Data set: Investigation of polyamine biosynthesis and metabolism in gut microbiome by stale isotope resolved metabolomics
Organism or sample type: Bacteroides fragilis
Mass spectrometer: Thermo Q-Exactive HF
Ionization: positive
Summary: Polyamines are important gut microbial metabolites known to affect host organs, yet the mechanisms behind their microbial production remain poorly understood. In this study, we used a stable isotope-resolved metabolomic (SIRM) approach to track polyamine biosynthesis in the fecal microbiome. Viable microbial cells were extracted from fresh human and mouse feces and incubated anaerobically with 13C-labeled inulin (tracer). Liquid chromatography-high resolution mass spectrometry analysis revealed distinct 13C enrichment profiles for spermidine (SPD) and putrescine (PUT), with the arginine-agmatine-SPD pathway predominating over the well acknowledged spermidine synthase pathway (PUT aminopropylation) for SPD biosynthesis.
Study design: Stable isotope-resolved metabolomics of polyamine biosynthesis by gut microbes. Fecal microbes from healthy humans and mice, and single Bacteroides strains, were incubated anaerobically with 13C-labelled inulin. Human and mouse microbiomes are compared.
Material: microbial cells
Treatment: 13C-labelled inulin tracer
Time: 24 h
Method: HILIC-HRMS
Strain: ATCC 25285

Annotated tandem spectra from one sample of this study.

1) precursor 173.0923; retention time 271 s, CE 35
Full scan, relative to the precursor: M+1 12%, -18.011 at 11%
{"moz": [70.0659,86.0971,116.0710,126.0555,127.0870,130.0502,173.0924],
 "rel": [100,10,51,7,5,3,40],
 "ion": ["C4H8N+","C5H12N+ (loss of C2HNO3)","C5H10NO2+ (loss of C2H3NO)","C6H8NO2+ (loss of CH5NO)","C6H11N2O+ (loss of CH2O2)","","precursor"]}
[M+H]+ of C7H12N2O3: Glycyl-L-proline, NCC(=O)N1CCCC1C(=O)O, or an isomer much like it. Likely class: Carboxylic acids and derivatives.
Chance of each structure for C7H12N2O3 [M+H]+: Glycyl-L-proline, NCC(=O)N1CCCC1C(=O)O: 93%; other: 7%

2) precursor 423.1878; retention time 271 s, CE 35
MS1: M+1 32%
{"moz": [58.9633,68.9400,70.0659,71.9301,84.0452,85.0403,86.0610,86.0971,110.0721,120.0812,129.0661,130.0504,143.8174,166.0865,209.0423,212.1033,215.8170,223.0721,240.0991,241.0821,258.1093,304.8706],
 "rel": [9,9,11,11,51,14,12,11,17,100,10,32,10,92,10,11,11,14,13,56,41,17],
 "ion": ["","","C4H8N+","","C4H6NO+","C3H5N2O+","C4H8NO+","C5H12N+","C5H8N3+","C8H10N+","C5H9N2O2+","C5H8NO3+","","C9H12NO2+","","C9H14N3O3+","","C10H11N2O4+","C10H14N3O4+","C10H13N2O5+","C10H16N3O5+",""]}
Likely formula C19H26N4O7 ([M+H]+, ion C19H27N4O7+).
Chance of each structure for C19H26N4O7 [M+H]+: Glu-Gln-Phe, NC(=O)CCC(NC(=O)C(N)CCC(=O)O)C(=O)NC(Cc1ccccc1)C(=O)O: 30%; Gln-Glu-Phe, NC(=O)CCC(N)C(=O)NC(CCC(=O)O)C(=O)NC(Cc1ccccc1)C(=O)O: 6%; other: 64%

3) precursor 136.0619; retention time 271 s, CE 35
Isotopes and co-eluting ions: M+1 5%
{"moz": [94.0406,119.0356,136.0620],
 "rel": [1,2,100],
 "ion": ["C4H4N3+ (loss of CH2N2)","C5H3N4+ (loss of NH3)","precursor"]}
The ion is C5H6N5+. May be an in-source fragment.

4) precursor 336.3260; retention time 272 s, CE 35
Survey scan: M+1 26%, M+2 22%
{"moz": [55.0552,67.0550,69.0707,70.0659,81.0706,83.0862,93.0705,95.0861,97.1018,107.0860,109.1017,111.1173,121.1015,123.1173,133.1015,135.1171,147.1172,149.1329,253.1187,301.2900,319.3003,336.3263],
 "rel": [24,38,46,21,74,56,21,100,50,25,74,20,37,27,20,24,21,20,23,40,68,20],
 "ion": ["C4H7+","C5H7+","C5H9+","C4H8N+","C6H9+","C6H11+","C7H9+","C7H11+","C7H13+","C8H11+","C8H13+","C8H15+","C9H13+","C9H15+","C10H13+","C10H15+","C11H15+","C11H17+","","C22H37+ (loss of H2O + NH3)","C22H39O+ (loss of NH3)","precursor"]}
Likely formula C22H41NO ([M+H]+, ion C22H42NO+).

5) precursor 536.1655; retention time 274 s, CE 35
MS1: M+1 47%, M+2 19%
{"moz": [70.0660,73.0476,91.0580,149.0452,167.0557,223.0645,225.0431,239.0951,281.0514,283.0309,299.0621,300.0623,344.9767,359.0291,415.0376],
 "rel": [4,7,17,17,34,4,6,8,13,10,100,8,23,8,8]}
No confident match or formula.

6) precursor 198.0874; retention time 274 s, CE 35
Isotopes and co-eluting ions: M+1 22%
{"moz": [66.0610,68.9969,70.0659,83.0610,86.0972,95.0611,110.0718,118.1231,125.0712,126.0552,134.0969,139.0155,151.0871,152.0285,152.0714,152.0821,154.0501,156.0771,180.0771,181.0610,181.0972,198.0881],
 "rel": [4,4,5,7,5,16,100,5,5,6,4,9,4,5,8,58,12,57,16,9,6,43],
 "ion": ["","","","","","C5H7N2+","C5H8N3+ (loss of C3H4O3)","","","","","","","","","C7H10N3O+ (loss of CH2O2)","","C6H10N3O2+ (loss of C2H2O)","C8H10N3O2+ (loss of H2O)","","","precursor"]}
[M+H]+ of C8H11N3O3. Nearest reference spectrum N-Acetylhistidine, CC(=O)NC(Cc1cnc[nH]1)C(=O)O; the fit is partial, so an isomer is as likely. Belongs to Organic acids and derivatives > Carboxylic acids and derivatives.

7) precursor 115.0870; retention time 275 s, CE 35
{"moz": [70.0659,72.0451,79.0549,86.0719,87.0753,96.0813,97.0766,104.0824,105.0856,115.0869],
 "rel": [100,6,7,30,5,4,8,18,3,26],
 "ion": ["C4H8N+ (loss of CH3NO)","C3H6NO+ (loss of C2H5N)","","","","","C5H9N2+ (loss of H2O)","","","precursor"]}
The ion is C5H11N2O+. May be an in-source fragment.

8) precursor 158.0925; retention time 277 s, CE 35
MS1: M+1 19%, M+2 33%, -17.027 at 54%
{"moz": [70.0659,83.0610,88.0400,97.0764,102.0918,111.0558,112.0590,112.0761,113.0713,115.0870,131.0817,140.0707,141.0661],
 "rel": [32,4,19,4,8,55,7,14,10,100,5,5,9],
 "ion": ["C4H8N+ (loss of C2H4N2O2)","C4H7N2+ (loss of C2H5NO2)","C3H6NO2+ (loss of C3H6N2)","C5H9N2+ (loss of CH3NO2)","C5H12NO+ (loss of CN2O)","C5H7N2O+ (loss of CH5NO)","","","C5H9N2O+ (loss of CH3NO)","C5H11N2O+ (loss of HNCO)","C5H11N2O2+ (loss of HCN)","","C6H9N2O2+ (loss of NH3)"]}
The ion is C6H12N3O2+.
Chance of each structure for C6H13N3O3 [M+H-H2O]+: Citrulline, NC(=O)NCCCC(N)C(=O)O: 30%; other: 70%

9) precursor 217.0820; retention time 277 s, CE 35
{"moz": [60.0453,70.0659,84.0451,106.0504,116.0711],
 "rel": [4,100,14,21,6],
 "ion": ["","C4H8N+","C4H6NO+","C3H8NO3+","C5H10NO2+"]}
The ion is C8H13N2O5+. Likely class: Carboxylic acids and derivatives.
Chance of each structure for C8H12N2O5 [M+H]+: O=C1CCC(C(=O)NC(CO)C(=O)O)N1: 41%; other: 59%

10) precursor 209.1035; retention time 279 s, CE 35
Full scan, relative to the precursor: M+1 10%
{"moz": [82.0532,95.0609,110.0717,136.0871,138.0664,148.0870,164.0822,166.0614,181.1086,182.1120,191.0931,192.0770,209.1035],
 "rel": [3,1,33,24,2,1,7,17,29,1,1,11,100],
 "ion": ["","","C5H8N3+ (loss of C4H5NO2)","C7H10N3+ (loss of C2H3NO2)","C6H8N3O+ (loss of C3H5NO)","","C8H10N3O+ (loss of CH3NO)","C7H8N3O2+ (loss of C2H5N)","C8H13N4O+ (loss of CO)","","","C9H10N3O2+ (loss of NH3)","precursor"]}
The ion is C9H13N4O2+. Likely class: Carboxylic acids and derivatives.

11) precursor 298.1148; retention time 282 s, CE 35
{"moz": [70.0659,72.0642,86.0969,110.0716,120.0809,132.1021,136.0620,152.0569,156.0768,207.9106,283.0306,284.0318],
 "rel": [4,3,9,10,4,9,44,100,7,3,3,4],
 "ion": ["","","C5H12N+","C5H8N3+","","","C5H6N5+","C5H6N5O+","C6H10N3O2+","","",""]}
The ion is C11H16N5O5+.

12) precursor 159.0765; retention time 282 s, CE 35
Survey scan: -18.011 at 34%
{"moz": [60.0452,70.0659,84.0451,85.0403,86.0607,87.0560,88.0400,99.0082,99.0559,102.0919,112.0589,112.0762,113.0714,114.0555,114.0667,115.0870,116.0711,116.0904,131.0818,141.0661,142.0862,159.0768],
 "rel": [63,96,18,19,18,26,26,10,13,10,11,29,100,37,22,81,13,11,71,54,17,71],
 "ion": ["C2H6NO+ (loss of C4H5NO2)","C4H8N+ (loss of C2H3NO3)","C4H6NO+ (loss of C2H5NO2)","C3H5N2O+ (loss of C3H6O2)","C4H8NO+ (loss of C2H3NO2)","C3H7N2O+ (loss of C3H4O2)","C3H6NO2+ (loss of C3H5NO)","C4H3O3+ (loss of C2H8N2)","C4H7N2O+ (loss of C2H4O2)","","","","C5H9N2O+ (loss of CH2O2)","C5H8NO2+ (loss of CH3NO)","","C5H11N2O+ (loss of CO2)","C5H10NO2+ (loss of HNCO)","","C5H11N2O2+ (loss of CO)","C6H9N2O2+ (loss of H2O)","","precursor"]}
The ion is C6H11N2O3+. Likely class: Carboxylic acids and derivatives. May be an in-source fragment.

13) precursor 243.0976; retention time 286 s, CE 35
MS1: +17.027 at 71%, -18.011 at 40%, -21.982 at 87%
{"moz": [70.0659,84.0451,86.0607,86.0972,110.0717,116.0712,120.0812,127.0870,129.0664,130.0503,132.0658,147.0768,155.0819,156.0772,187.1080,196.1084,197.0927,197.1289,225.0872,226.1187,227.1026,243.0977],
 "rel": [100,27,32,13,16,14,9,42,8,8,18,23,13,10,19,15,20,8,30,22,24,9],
 "ion": ["C4H8N+","C4H6NO+","C4H8NO+","C5H12N+","","C5H10NO2+","C8H10N+","C6H11N2O+","C5H9N2O2+","C5H8NO3+","C5H10NO3+","C5H11N2O3+ (loss of C5H4O2)","C7H11N2O2+ (loss of C3H4O3)","","C8H15N2O3+ (loss of C2O2)","","C9H13N2O3+ (loss of CH2O2)","","C10H13N2O4+ (loss of H2O)","","","precursor"]}
The ion is C10H15N2O5+. Likely class: Carboxylic acids and derivatives.

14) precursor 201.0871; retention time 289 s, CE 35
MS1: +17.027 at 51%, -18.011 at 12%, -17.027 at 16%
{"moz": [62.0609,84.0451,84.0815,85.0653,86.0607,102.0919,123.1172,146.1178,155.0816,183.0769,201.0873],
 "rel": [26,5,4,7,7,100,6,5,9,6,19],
 "ion": ["C2H8NO+","C4H6NO+","","C5H9O+","C4H8NO+","C5H12NO+ (loss of C3HNO3)","","","C7H11N2O2+ (loss of CH2O2)","C8H11N2O3+ (loss of H2O)","precursor"]}
The ion is C8H13N2O4+. Likely class: Carboxylic acids and derivatives.

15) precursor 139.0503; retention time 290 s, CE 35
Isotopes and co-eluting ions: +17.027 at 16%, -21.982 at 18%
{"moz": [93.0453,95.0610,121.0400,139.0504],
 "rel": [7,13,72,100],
 "ion": ["C5H5N2+ (loss of CH2O2)","C5H7N2+ (loss of CO2)","C6H5N2O+ (loss of H2O)","precursor"]}
Neutral formula C6H6N2O2 ([M+H]+); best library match Urocanic acid, SMILES O=C(O)C=Cc1cnc[nH]1. Compound class: Organoheterocyclic compounds / Azoles.

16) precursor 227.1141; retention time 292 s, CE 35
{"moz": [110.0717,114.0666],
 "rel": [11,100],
 "ion": ["C5H8N3+","C4H8N3O+"]}
Likely formula C9H14N4O3 ([M+H]+, ion C9H15N4O3+).

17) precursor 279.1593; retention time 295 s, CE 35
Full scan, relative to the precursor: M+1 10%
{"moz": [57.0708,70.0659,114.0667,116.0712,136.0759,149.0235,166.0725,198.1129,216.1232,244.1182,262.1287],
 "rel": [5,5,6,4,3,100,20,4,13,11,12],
 "ion": ["C4H9+","","","","","C8H5O3+","","","","",""]}
The ion is C16H23O4+. Likely class: Benzene and substituted derivatives.
Chance of each structure for C16H22O4 [M+H]+: Dibutyl phthalate, CCCCOC(=O)c1ccccc1C(=O)OCCCC: 10%; Diisobutyl phthalate, CC(C)COC(=O)c1ccccc1C(=O)OCC(C)C: 7%; Octyl hydrogen phthalate, CCCCCCCCOC(=O)c1ccccc1C(=O)O: 6%; 2-Methyl butyl propyl phthalate, CCCOC(=O)c1ccccc1C(=O)OCC(C)CC: 3%; other: 74%

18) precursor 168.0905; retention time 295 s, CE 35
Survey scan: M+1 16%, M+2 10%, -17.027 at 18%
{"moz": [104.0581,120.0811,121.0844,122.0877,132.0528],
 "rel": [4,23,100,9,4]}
Not annotated.

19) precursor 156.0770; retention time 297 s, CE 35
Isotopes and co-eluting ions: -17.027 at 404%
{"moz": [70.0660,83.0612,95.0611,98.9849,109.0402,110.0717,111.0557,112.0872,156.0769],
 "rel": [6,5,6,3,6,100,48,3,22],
 "ion": ["C4H8N+ (loss of C2H2N2O2)","C4H7N2+ (loss of C2H3NO2)","C5H7N2+ (loss of CH3NO2)","","C5H5N2O+ (loss of CH5NO)","C5H8N3+ (loss of CH2O2)","C5H7N2O+ (loss of CH3NO)","","precursor"]}
The ion is C6H10N3O2+. Likely class: Carboxylic acids and derivatives. May be an in-source fragment.

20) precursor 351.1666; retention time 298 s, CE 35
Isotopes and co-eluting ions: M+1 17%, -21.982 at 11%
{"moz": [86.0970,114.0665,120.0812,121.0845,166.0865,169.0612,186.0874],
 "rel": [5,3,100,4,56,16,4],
 "ion": ["C5H12N+","","C8H10N+","","C9H12NO2+","C7H9N2O3+",""]}
Likely formula C16H22N4O5 ([M+H]+, ion C16H23N4O5+).
